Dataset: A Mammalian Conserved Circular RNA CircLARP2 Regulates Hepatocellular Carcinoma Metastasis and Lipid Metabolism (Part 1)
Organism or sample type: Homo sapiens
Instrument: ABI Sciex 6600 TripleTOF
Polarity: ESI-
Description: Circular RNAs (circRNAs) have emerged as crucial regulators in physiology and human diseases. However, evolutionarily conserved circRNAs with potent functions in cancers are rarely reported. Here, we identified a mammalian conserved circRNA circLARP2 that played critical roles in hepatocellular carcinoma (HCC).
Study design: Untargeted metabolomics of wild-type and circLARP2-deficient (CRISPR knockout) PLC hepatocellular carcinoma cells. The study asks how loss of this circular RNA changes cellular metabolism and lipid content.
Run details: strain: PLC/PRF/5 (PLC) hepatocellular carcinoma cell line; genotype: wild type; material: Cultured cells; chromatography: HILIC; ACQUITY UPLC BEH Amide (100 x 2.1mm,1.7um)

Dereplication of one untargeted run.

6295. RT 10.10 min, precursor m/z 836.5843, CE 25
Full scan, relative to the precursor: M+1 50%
152.9957 : 0.05 [C3H6O5P-]
259.2440 : 0.07 [C19H31-]
283.2666 : 0.10
303.2340 : 1.00 [C20H31O2-]
329.2498 : 0.36 [C22H33O2-]
419.2602 : 0.05 [C28H35O3-]
464.3172 : 0.04
490.3318 : 0.13 [C25H49NO6P-]
749.5199 : 0.04
776.5630 : 0.46 [C45H79NO7P-]
Annotation: Ion formula C47H83NO9P-; adduct and structure open. Class: Glycerophospholipids.

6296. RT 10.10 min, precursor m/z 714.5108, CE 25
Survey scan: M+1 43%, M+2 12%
140.0112 : 0.04
196.0378 : 0.02
253.2181 : 0.47 [C16H29O2-]
255.2025 : 0.01
255.2338 : 0.33 [C16H31O2-]
279.2339 : 1.00 [C18H31O2-]
281.2495 : 0.25 [C18H33O2-]
452.2804 : 0.05 [C21H43NO7P-]
478.2964 : 0.01
714.5114 : 0.24 [precursor]
Annotation: Level 3: PE 34:2 | C39H74NO8P | [M-H]-. Only the total of carbons and double bonds is known.

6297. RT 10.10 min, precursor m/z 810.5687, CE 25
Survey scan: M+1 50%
168.0425 : 0.02
205.1964 : 0.02
224.0692 : 0.02
259.2438 : 0.08 [C19H31-]
279.2342 : 0.02
283.2639 : 0.02
303.2339 : 1.00 [C20H31O2-]
446.3062 : 0.04 [C23H45NO5P-]
464.3168 : 0.13 [C23H47NO6P-]
750.5472 : 0.31 [C43H77NO7P-]
Annotation: Ion C45H81NO9P-, likely [M+HCOO]- of C44H80NO7P; structure open. Class: Glycerophospholipids.

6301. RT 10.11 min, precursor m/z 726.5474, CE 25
253.2180 : 0.84 [C16H29O2-]
255.2337 : 0.10 [C16H31O2-]
279.2339 : 1.00 [C18H31O2-]
281.2495 : 0.11 [C18H33O2-]
284.2694 : 0.03
291.2341 : 0.27 [C19H31O2-]
446.3045 : 0.03
464.3155 : 0.07 [C23H47NO6P-]
490.3335 : 0.05
726.5451 : 0.25 [precursor]
Annotation: Ion C41H77NO7P-, likely [M-H]- of C41H78NO7P; structure open. Class: Glycerophospholipids.

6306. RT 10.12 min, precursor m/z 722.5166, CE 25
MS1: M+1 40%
140.0113 : 0.01
196.0375 : 0.01
259.2438 : 0.02
277.2182 : 0.14 [C18H29O2-]
303.2339 : 1.00 [C20H31O2-]
418.2747 : 0.03
436.2849 : 0.11 [C21H43NO6P-]
462.3014 : 0.02
722.5167 : 0.16 [precursor]
Annotation: Ion C41H73NO7P-, likely [M-H]- of C41H74NO7P; structure open. Class: Glycerophospholipids.

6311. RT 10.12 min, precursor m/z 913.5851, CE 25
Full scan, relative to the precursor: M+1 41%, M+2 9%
78.9579 : 0.06
152.9956 : 0.10 [C3H6O5P-]
223.0008 : 0.08
241.0124 : 0.33 [C6H10O8P-]
283.2653 : 0.37 [C18H35O2-]
297.0403 : 0.06 [C16H9O6-]
331.2657 : 0.36 [C22H35O2-]
419.2583 : 0.16 [C21H40O6P-]
581.3118 : 0.13 [C27H50O11P-]
913.5841 : 1.00 [precursor]
Annotation: [M-H]- of PI 18:0_22:4, C49H87O13P (rule-based lipid annotation).

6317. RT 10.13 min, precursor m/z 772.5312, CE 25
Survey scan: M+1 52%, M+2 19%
78.9582 : 0.03
140.0112 : 0.04 [C2H7NO4P-]
177.1643 : 0.03
196.0381 : 0.05 [C5H11NO5P-]
229.1967 : 0.09 [C17H25-]
283.2442 : 0.45 [C21H31-]
327.2343 : 1.00 [C22H31O2-]
444.2923 : 0.11
462.3011 : 0.31 [C23H45NO6P-]
772.5314 : 0.23 [precursor]
Annotation: Ion formula C45H75NO7P-; adduct and structure open. Class: Glycerophospholipids.

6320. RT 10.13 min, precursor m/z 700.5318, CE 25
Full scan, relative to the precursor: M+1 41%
89.0237 : 0.02
101.0235 : 0.01
119.0342 : 0.01
168.0425 : 0.01
253.2180 : 1.00 [C16H29O2-]
255.2332 : 0.02
446.3059 : 0.03
464.3165 : 0.08 [C23H47NO6P-]
538.5210 : 0.04
700.5313 : 0.13 [precursor]
Annotation: Ion C39H75NO7P-, likely [M-H]- of C39H76NO7P; structure open. Class: Glycerophospholipids.

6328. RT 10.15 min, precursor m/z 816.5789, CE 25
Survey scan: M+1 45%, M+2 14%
253.2187 : 0.06 [C16H29O2-]
255.2338 : 0.03
267.2338 : 0.83 [C17H31O2-]
279.2344 : 0.02
281.2495 : 1.00 [C18H33O2-]
293.2494 : 0.06 [C19H33O2-]
295.2665 : 0.03
492.3112 : 0.06 [C24H47NO7P-]
506.3288 : 0.03
756.5582 : 0.48 [C42H79NO8P-]
Annotation: phosphatidylcholine; PC 17:1_18:1; C43H82NO8P; [M+HCOO]-.

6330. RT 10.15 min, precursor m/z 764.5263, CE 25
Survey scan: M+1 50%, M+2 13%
253.2180 : 0.24 [C16H29O2-]
254.2216 : 0.20
255.2248 : 0.07
257.2281 : 0.18 [C19H29-]
283.2651 : 0.61 [C18H35O2-]
301.2182 : 1.00 [C20H29O2-]
303.2339 : 0.15 [C20H31O2-]
480.3114 : 0.11 [C23H47NO7P-]
704.5529 : 0.19
764.5261 : 0.23 [precursor]
Annotation: phosphatidylethanolamine; PE 18:0_20:5; C43H76NO8P; [M-H]-.

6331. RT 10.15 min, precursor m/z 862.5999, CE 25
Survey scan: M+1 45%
152.9956 : 0.04
283.2701 : 0.07
285.2595 : 0.06 [C21H33-]
327.2350 : 0.09
329.2498 : 1.00 [C22H33O2-]
419.2591 : 0.04
472.3226 : 0.04 [C32H42NO2-]
490.3327 : 0.12 [C25H49NO6P-]
775.5329 : 0.04
802.5777 : 0.43 [C47H81NO7P-]
Annotation: Ion C49H85NO9P-, likely [M+HCOO]- of C48H84NO7P; structure open.

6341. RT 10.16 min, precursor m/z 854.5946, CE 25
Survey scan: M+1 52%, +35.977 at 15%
112.9848 : 0.06
168.0424 : 0.06
255.2337 : 0.33 [C16H31O2-]
279.2334 : 0.10 [C18H31O2-]
281.2493 : 0.48 [C18H33O2-]
305.2496 : 1.00 [C20H33O2-]
307.2652 : 0.06 [C20H35O2-]
331.2655 : 0.80 [C22H35O2-]
506.3263 : 0.04 [C25H49NO7P-]
794.5729 : 0.62 [C45H81NO8P-]
Annotation: Level 3: PC 38:4 | C46H84NO8P | [M+HCOO]-.

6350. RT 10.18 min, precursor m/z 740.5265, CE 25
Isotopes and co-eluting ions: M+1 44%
140.0112 : 0.03
196.0380 : 0.02
253.2177 : 0.02
279.2337 : 1.00 [C18H31O2-]
281.2495 : 0.61 [C18H33O2-]
305.2498 : 0.02
307.2669 : 0.02
476.2811 : 0.02
478.2968 : 0.03
740.5258 : 0.16 [precursor]
Annotation: phosphatidylethanolamine; PE 18:1_18:2; C41H76NO8P; [M-H]-. Chain lengths come from the fragments; sn-positions and double-bond positions are open.

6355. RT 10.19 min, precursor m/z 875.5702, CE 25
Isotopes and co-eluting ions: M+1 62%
152.9955 : 0.08 [C3H6O5P-]
241.0113 : 0.31
283.2664 : 0.10
293.2498 : 0.19 [C19H33O2-]
301.9506 : 0.08
307.2679 : 0.07
327.2353 : 0.07
328.2371 : 0.08
581.3143 : 0.09
875.5690 : 1.00 [precursor]
Annotation: Fragments are those of a phosphatidylinositol. Mass fits PI 18:0_19:2, C46H85O13P, as [M-H]-.

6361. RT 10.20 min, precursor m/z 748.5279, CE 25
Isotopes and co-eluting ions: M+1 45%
241.2177 : 0.28 [C15H29O2-]
255.2336 : 0.23 [C16H31O2-]
283.2440 : 0.48 [C21H31-]
303.2342 : 0.32 [C20H31O2-]
327.2341 : 1.00 [C22H31O2-]
329.2488 : 0.10 [C22H33O2-]
420.2909 : 0.10
438.3006 : 0.33 [C21H45NO6P-]
688.5320 : 0.19
748.5316 : 0.43 [precursor]
Annotation: Ion C43H75NO7P-, likely [M-H]- of C43H76NO7P; structure open. Class: Glycerophospholipids.

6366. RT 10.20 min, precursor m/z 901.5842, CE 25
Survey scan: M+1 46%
78.9581 : 0.05
152.9953 : 0.09 [C3H6O5P-]
223.0008 : 0.08
241.0123 : 0.37 [C6H10O8P-]
281.2498 : 0.31 [C18H33O2-]
297.0390 : 0.05 [C9H14O9P-]
321.2813 : 0.31 [C21H37O2-]
417.2444 : 0.17 [C28H33O3-]
579.2968 : 0.12 [C27H48O11P-]
901.5841 : 1.00 [precursor]
Annotation: Lipid: PI 18:1_21:2 (C48H87O13P, [M-H]-).

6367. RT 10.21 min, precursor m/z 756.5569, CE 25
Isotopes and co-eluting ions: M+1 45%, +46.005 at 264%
168.0431 : 0.05 [C4H11NO4P-]
253.2178 : 0.12 [C16H29O2-]
255.2339 : 0.07 [C16H31O2-]
267.2339 : 0.79 [C17H31O2-]
269.2495 : 0.12 [C17H33O2-]
279.2339 : 0.34 [C18H31O2-]
281.2495 : 1.00 [C18H33O2-]
293.2496 : 0.16 [C19H33O2-]
295.2653 : 0.06 [C19H35O2-]
756.5587 : 0.26 [precursor]
Annotation: Ion formula C42H79NO8P-; adduct and structure open.

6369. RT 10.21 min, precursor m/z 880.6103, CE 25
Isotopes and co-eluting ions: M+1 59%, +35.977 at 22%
112.9849 : 0.43
253.2171 : 0.15 [C16H29O2-]
281.2495 : 0.91 [C18H33O2-]
283.2651 : 0.06 [C18H35O2-]
301.9033 : 0.05
305.2491 : 0.08 [C20H33O2-]
307.2648 : 0.05 [C20H35O2-]
331.2655 : 1.00 [C22H35O2-]
506.3315 : 0.07
820.5870 : 0.58 [C47H83NO8P-]
Annotation: Head-group and chain ions give phosphatidylcholine: PC 18:1_22:4, C48H86NO8P, [M+HCOO]-.

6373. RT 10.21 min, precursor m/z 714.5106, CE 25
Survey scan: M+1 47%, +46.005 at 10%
140.0114 : 0.04 [C2H7NO4P-]
196.0383 : 0.03
227.2018 : 0.02
251.2022 : 0.02
253.2180 : 0.39 [C16H29O2-]
255.2337 : 0.34 [C16H31O2-]
279.2338 : 1.00 [C18H31O2-]
281.2495 : 0.29 [C18H33O2-]
452.2791 : 0.05 [C21H43NO7P-]
714.5109 : 0.21 [precursor]
Annotation: PE 34:2, C39H74NO8P, [M-H]-; phosphatidylethanolamine by its class-specific fragments.

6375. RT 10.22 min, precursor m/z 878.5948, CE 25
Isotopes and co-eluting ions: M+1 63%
168.0421 : 0.05
224.0694 : 0.07 [C7H15NO5P-]
229.1964 : 0.06 [C17H25-]
283.2698 : 0.76
327.2341 : 1.00 [C22H31O2-]
329.2497 : 0.06 [C22H33O2-]
355.2641 : 0.03
508.3402 : 0.10
818.4009 : 0.03
818.5737 : 0.61 [C47H81NO8P-]
Annotation: Ion formula C49H85NO10P-; adduct and structure open. Class: Glycerophospholipids.

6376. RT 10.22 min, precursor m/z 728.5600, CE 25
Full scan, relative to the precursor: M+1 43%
253.2180 : 1.00 [C16H29O2-]
255.2343 : 0.01
279.2345 : 0.04 [C18H31O2-]
280.2371 : 0.04
281.2487 : 0.06 [C18H33O2-]
474.3391 : 0.03
492.3484 : 0.07 [C25H51NO6P-]
728.5623 : 0.18 [precursor]
Annotation: Ion C41H79NO7P-, likely [M-H]- of C41H80NO7P; structure open. Class: Glycerophospholipids.

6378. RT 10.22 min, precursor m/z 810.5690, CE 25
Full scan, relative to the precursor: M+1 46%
82.1175 : 0.02
178.1338 : 0.02
259.2444 : 0.05 [C19H31-]
283.2628 : 0.03
303.2340 : 1.00 [C20H31O2-]
464.3183 : 0.09
723.5068 : 0.03
750.5449 : 0.30 [C43H77NO7P-]
Annotation: Ion C45H81NO9P-, likely [M+HCOO]- of C44H80NO7P; structure open.

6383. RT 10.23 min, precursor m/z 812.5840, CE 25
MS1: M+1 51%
152.9954 : 0.04 [C3H6O5P-]
259.2446 : 0.05 [C19H31-]
279.2339 : 0.68 [C18H31O2-]
283.2647 : 0.09 [C18H35O2-]
303.2340 : 1.00 [C20H31O2-]
419.2581 : 0.05 [C21H40O6P-]
466.3326 : 0.11 [C23H49NO6P-]
490.3295 : 0.06
725.5165 : 0.04 [C41H74O8P-]
752.5633 : 0.60 [C43H79NO7P-]
Annotation: Ion C45H83NO9P-, likely [M+HCOO]- of C44H82NO7P; structure open. Class: Glycerophospholipids.

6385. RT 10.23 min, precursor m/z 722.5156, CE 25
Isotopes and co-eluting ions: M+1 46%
78.9580 : 0.01
140.0113 : 0.02
196.0381 : 0.01
259.2435 : 0.05 [C19H31-]
277.2182 : 0.04
303.2339 : 1.00 [C20H31O2-]
418.2744 : 0.04 [C21H41NO5P-]
436.2847 : 0.13 [C21H43NO6P-]
722.5170 : 0.15 [precursor]
Annotation: Ion formula C41H73NO7P-; adduct and structure open. Class: Glycerophospholipids.

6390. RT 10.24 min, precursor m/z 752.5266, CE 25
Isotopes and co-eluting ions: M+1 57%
253.2174 : 0.04 [C16H29O2-]
259.2442 : 0.08 [C19H31-]
269.2500 : 0.06 [C17H33O2-]
279.2339 : 0.89 [C18H31O2-]
281.2494 : 0.08 [C18H33O2-]
291.2339 : 0.12 [C19H31O2-]
303.2340 : 1.00 [C20H31O2-]
448.3227 : 0.03
466.3338 : 0.12
490.3317 : 0.06 [C25H49NO6P-]
Annotation: Ion C42H75NO8P-, likely [M-H]- of C42H76NO8P; structure open.

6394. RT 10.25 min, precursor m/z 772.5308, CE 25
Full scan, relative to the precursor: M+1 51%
78.9584 : 0.03
140.0114 : 0.05 [C2H7NO4P-]
196.0381 : 0.04 [C5H11NO5P-]
229.1957 : 0.07
283.2440 : 0.49 [C21H31-]
327.2342 : 1.00 [C22H31O2-]
403.2620 : 0.03
444.2912 : 0.10
462.3018 : 0.33 [C30H40NO3-]
772.5328 : 0.29 [precursor]
Annotation: Ion C45H75NO7P-, likely [M-H]- of C45H76NO7P; structure open. Class: Glycerophospholipids.

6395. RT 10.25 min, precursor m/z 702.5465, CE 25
227.2017 : 0.02
241.2178 : 0.07 [C15H29O2-]
253.2180 : 1.00 [C16H29O2-]
255.2337 : 0.09 [C16H31O2-]
267.2339 : 0.21 [C17H31O2-]
269.2504 : 0.01
281.2496 : 0.10 [C18H33O2-]
448.3213 : 0.03
466.3324 : 0.08 [C23H49NO6P-]
702.5431 : 0.21 [precursor]
Annotation: [M-H]- of PC O-31:1, C39H78NO7P.

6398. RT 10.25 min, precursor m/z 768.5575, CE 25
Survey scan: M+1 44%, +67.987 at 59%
168.0428 : 0.04 [C4H11NO4P-]
224.0696 : 0.03
255.2336 : 0.55 [C16H31O2-]
277.2179 : 0.06 [C18H29O2-]
279.2339 : 0.19 [C18H31O2-]
281.2498 : 0.16 [C18H33O2-]
283.2655 : 0.03
305.2497 : 1.00 [C20H33O2-]
480.3112 : 0.06 [C23H47NO7P-]
768.5578 : 0.19 [precursor]
Annotation: [M-H]- of PE 38:3, C43H80NO8P.

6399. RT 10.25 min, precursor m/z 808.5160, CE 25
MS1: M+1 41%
253.2181 : 0.22 [C16H29O2-]
255.2339 : 0.88 [C16H31O2-]
271.2315 : 0.08
272.2314 : 0.16
279.2337 : 0.88 [C18H31O2-]
281.2498 : 0.78 [C18H33O2-]
305.2495 : 1.00 [C20H33O2-]
702.5529 : 0.09
740.5259 : 0.60
748.5869 : 0.39
Annotation: Ion formula C44H75NO10P-; adduct and structure open. Class: Glycerophospholipids.

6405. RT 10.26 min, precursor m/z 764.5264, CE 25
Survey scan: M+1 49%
253.2179 : 0.32 [C16H29O2-]
254.2214 : 0.31
255.2335 : 0.41 [C16H31O2-]
257.2276 : 0.17 [C19H29-]
283.2653 : 0.57 [C18H35O2-]
285.2595 : 0.18 [C21H33-]
301.2183 : 1.00 [C20H29O2-]
329.2501 : 0.58 [C22H33O2-]
704.5564 : 0.29
764.5253 : 0.34 [precursor]
Annotation: [M-H]- of PE 38:5, C43H76NO8P (rule-based lipid annotation).

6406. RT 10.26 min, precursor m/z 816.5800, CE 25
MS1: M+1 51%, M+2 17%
168.0432 : 0.05 [C4H11NO4P-]
253.2182 : 0.08 [C16H29O2-]
255.2335 : 0.08 [C16H31O2-]
267.2339 : 0.63 [C17H31O2-]
269.2499 : 0.15 [C17H33O2-]
279.2338 : 0.47 [C18H31O2-]
281.2495 : 1.00 [C18H33O2-]
293.2496 : 0.15 [C19H33O2-]
355.2660 : 0.09 [C24H35O2-]
756.5580 : 0.57 [C42H79NO8P-]
Annotation: phosphatidylcholine; PC 17:1_18:1; C43H82NO8P; [M+HCOO]-.

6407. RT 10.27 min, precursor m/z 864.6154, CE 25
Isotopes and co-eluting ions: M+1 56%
152.9951 : 0.01
285.2598 : 0.07 [C21H33-]
329.2497 : 1.00 [C22H33O2-]
330.2536 : 0.01
474.3353 : 0.04
492.3477 : 0.12 [C25H51NO6P-]
804.5939 : 0.44 [C47H83NO7P-]
Annotation: Ion C49H87NO9P-, likely [M+HCOO]- of C48H86NO7P; structure open. Class: Glycerophospholipids.

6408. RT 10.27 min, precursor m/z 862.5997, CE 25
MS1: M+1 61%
78.9585 : 0.10 [O3P-]
152.9950 : 0.14
283.2685 : 0.10
327.2318 : 0.26 [C15H36O5P-]
329.2496 : 1.00 [C22H33O2-]
355.2660 : 0.55 [C24H35O2-]
419.2606 : 0.12 [C28H35O3-]
490.3312 : 0.12 [C25H49NO6P-]
775.5337 : 0.07
802.5764 : 0.67 [C47H81NO7P-]
Annotation: Ion C49H85NO9P-, likely [M+HCOO]- of C48H84NO7P; structure open. Class: Glycerophospholipids.

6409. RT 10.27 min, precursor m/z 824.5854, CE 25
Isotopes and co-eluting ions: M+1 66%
92.9953 : 0.05
259.2428 : 0.08
260.1656 : 0.05 [C16H22NO2-]
291.2342 : 0.43 [C19H31O2-]
303.2340 : 1.00 [C20H31O2-]
305.2495 : 0.08 [C20H33O2-]
315.6925 : 0.05
478.3329 : 0.10 [C24H49NO6P-]
490.3310 : 0.06 [C25H49NO6P-]
764.5640 : 0.51 [C44H79NO7P-]
Annotation: Ion C46H83NO9P-, likely [M+HCOO]- of C45H82NO7P; structure open. Class: Glycerophospholipids.

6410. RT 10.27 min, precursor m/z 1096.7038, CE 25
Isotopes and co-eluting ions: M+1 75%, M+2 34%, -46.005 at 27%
89.0237 : 0.44 [C3H5O3-]
101.0237 : 0.31
143.0342 : 0.39
161.0455 : 0.93 [C6H9O5-]
179.0564 : 0.87 [C6H11O6-]
412.3555 : 0.30
536.7949 : 0.29
726.5889 : 0.57 [C42H80NO8-]
869.6921 : 0.31 [C54H93O8-]
1050.6991 : 1.00 [C54H100NO18-]
Annotation: Ion formula C55H102NO20-; adduct and structure open. Class: Sphingolipids.

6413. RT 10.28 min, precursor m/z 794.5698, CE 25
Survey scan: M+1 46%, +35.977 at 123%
168.0434 : 0.05 [C4H11NO4P-]
224.0693 : 0.03
255.2336 : 0.47 [C16H31O2-]
279.2324 : 0.05
281.2502 : 0.23 [C18H33O2-]
303.2336 : 0.07 [C20H31O2-]
305.2497 : 0.33 [C20H33O2-]
331.2656 : 1.00 [C22H35O2-]
480.3103 : 0.05 [C23H47NO7P-]
794.5729 : 0.25 [precursor]
Annotation: Ion C45H81NO8P-, likely [M-H]- of C45H82NO8P; structure open.
Ranked candidates for C45H82NO8P [M-H]-: 0.17 PE-NMe2(16:0/22:4(7Z,10Z,13Z,16Z)), CCCCCC=CCC=CCC=CCC=CCCCCCC(=O)OC(COC(=O)CCCCCCCCCCCCCCC)COP(=O)(O)OCCN(C)C; 0.11 PE-NMe2(22:4(7Z,10Z,13Z,16Z)/16:0), CCCCCC=CCC=CCC=CCC=CCCCCCC(=O)OCC(COP(=O)(O)OCCN(C)C)OC(=O)CCCCCCCCCCCCCCC; 0.05 PE-NMe2(20:3(8Z,11Z,14Z)/18:1(9Z)), CCCCCC=CCC=CCC=CCCCCCCC(=O)OCC(COP(=O)(O)OCCN(C)C)OC(=O)CCCCCCCC=CCCCCCCCC; 0.67 none of these

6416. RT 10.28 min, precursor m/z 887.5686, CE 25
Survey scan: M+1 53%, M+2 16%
78.9579 : 0.05
152.9956 : 0.10 [C3H6O5P-]
223.0021 : 0.06 [C6H8O7P-]
241.0124 : 0.34 [C6H10O8P-]
283.2652 : 0.33 [C18H35O2-]
297.0388 : 0.05 [C9H14O9P-]
305.2495 : 0.43 [C20H33O2-]
419.2589 : 0.17 [C21H40O6P-]
581.3116 : 0.14 [C27H50O11P-]
887.5687 : 1.00 [precursor]
Annotation: Level 3: PI 18:0_20:3 | C47H85O13P | [M-H]-.

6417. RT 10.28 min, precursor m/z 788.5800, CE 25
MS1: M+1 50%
253.2181 : 1.00 [C16H29O2-]
255.2339 : 0.06 [C16H31O2-]
279.2339 : 0.25 [C18H31O2-]
280.2367 : 0.03
281.2495 : 0.07 [C18H33O2-]
327.2343 : 0.03
466.3311 : 0.02
474.3392 : 0.02
492.3497 : 0.07
728.5627 : 0.52 [C41H79NO7P-]
Annotation: Ion C43H83NO9P-, likely [M+HCOO]- of C42H82NO7P; structure open. Class: Glycerophospholipids.
